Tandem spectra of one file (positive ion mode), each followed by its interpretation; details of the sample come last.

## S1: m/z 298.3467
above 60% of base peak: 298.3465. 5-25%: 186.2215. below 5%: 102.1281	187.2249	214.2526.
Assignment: Composition C20H44N+; not identified further. Retention time: 444 s.
Peak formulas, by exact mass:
298.3465 precursor
186.2215 C12H28N+
102.1281 C6H16N+

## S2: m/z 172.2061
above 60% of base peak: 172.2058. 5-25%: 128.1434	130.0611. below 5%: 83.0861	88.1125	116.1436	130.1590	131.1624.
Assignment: Ion C11H26N+, likely [M+H]+ of C11H25N; structure open. Retention time: 444 s.
Peak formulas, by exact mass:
172.2058 precursor
130.1590 C8H20N+ (C3H6 lost)
128.1434 C8H18N+ (C3H8 lost)
116.1436 C7H18N+ (C4H8 lost)
88.1125 C5H14N+ (C6H12 lost)
83.0861 C6H11+ (C5H15N lost)

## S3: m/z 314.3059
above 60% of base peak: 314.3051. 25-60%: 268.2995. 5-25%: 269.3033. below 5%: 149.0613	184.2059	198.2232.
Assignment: Ion C19H40NO2+, likely [M+H]+ of C19H39NO2; structure open. Retention time: 445 s.
Peak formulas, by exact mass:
314.3051 precursor
268.2995 C18H38N+ (CH2O2 lost)
198.2232 C13H28N+
184.2059 C12H26N+

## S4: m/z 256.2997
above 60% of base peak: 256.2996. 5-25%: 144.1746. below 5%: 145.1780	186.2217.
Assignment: Composition C17H38N+; not identified further. Retention time: 446 s.
Peak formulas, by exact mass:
256.2996 precursor
186.2217 C12H28N+ (C5H10 lost)
144.1746 C9H22N+

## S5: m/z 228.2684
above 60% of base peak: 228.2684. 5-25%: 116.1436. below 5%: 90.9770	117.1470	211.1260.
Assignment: Composition C15H34N+; not identified further. Likely class: Organonitrogen compounds. Retention time: 449 s.
Peak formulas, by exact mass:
228.2684 precursor
116.1436 C7H18N+

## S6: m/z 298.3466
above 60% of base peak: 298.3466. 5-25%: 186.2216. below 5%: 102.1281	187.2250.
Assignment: Composition C20H44N+; not identified further. Likely class: Organonitrogen compounds. Retention time: 449 s.
Peak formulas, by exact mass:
298.3466 precursor
186.2216 C12H28N+
102.1281 C6H16N+

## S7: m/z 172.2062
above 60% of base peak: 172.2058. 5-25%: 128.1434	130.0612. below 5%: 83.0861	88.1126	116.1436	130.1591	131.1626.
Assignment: Ion C11H26N+, likely [M+H]+ of C11H25N; structure open. Retention time: 449 s.
Peak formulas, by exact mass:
172.2058 precursor
130.1591 C8H20N+ (C3H6 lost)
128.1434 C8H18N+ (C3H8 lost)
116.1436 C7H18N+ (C4H8 lost)
88.1126 C5H14N+ (C6H12 lost)
83.0861 C6H11+ (C5H15N lost)

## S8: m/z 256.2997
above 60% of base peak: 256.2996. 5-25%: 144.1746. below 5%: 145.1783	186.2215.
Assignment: Composition C17H38N+; not identified further. Retention time: 451 s.
Peak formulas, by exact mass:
256.2996 precursor
186.2215 C12H28N+ (C5H10 lost)
144.1746 C9H22N+

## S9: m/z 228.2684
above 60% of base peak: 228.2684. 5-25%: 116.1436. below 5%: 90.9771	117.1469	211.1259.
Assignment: Composition C15H34N+; not identified further. Retention time: 454 s.
Peak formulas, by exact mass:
228.2684 precursor
116.1436 C7H18N+

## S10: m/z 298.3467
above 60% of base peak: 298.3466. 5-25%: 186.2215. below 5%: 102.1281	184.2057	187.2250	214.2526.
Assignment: Composition C20H44N+; not identified further. Retention time: 454 s.
Peak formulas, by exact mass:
298.3466 precursor
186.2215 C12H28N+
102.1281 C6H16N+

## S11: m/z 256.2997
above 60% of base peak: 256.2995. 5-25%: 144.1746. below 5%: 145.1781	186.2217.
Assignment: Composition C17H38N+; not identified further. Retention time: 456 s.
Peak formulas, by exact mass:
256.2995 precursor
186.2217 C12H28N+ (C5H10 lost)
144.1746 C9H22N+

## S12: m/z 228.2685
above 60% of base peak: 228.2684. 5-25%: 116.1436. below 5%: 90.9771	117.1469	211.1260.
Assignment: Composition C15H34N+; not identified further. Retention time: 459 s.
Peak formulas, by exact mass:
228.2684 precursor
116.1436 C7H18N+

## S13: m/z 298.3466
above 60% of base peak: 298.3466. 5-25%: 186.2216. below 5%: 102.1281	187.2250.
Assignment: Composition C20H44N+; not identified further. Likely class: Organonitrogen compounds. Retention time: 460 s.
Peak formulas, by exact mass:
298.3466 precursor
186.2216 C12H28N+
102.1281 C6H16N+

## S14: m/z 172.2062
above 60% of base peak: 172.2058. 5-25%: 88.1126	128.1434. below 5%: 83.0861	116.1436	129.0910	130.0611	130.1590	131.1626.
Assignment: Ion C11H26N+, likely [M+H]+ of C11H25N; structure open. Likely class: Organonitrogen compounds. Retention time: 460 s.
Peak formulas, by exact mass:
172.2058 precursor
130.1590 C8H20N+ (C3H6 lost)
128.1434 C8H18N+ (C3H8 lost)
116.1436 C7H18N+ (C4H8 lost)
88.1126 C5H14N+ (C6H12 lost)
83.0861 C6H11+ (C5H15N lost)

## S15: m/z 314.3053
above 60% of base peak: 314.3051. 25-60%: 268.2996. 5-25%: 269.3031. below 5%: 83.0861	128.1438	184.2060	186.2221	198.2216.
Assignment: Ion C19H40NO2+, likely [M+H]+ of C19H39NO2; structure open. Retention time: 461 s.
Peak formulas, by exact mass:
314.3051 precursor
268.2996 C18H38N+ (CH2O2 lost)
198.2216 C13H28N+
184.2060 C12H26N+
83.0861 C6H11+

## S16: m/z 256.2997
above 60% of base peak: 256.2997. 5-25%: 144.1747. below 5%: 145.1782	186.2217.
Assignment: Composition C17H38N+; not identified further. Retention time: 461 s.
Peak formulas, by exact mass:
256.2997 precursor
186.2217 C12H28N+ (C5H10 lost)
144.1747 C9H22N+

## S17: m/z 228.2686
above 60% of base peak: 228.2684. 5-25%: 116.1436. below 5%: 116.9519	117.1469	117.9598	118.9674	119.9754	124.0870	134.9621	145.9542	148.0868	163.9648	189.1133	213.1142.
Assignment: Composition C15H34N+; not identified further. Likely class: Organonitrogen compounds. Retention time: 465 s.
Peak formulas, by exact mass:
228.2684 precursor
116.1436 C7H18N+

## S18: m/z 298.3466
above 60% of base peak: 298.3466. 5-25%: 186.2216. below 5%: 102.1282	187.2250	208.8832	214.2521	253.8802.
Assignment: Composition C20H44N+; not identified further. Retention time: 465 s.
Peak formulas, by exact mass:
298.3466 precursor
186.2216 C12H28N+
102.1282 C6H16N+

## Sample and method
Instrument: Q Exactive
Sample: run type: blank
Dataset: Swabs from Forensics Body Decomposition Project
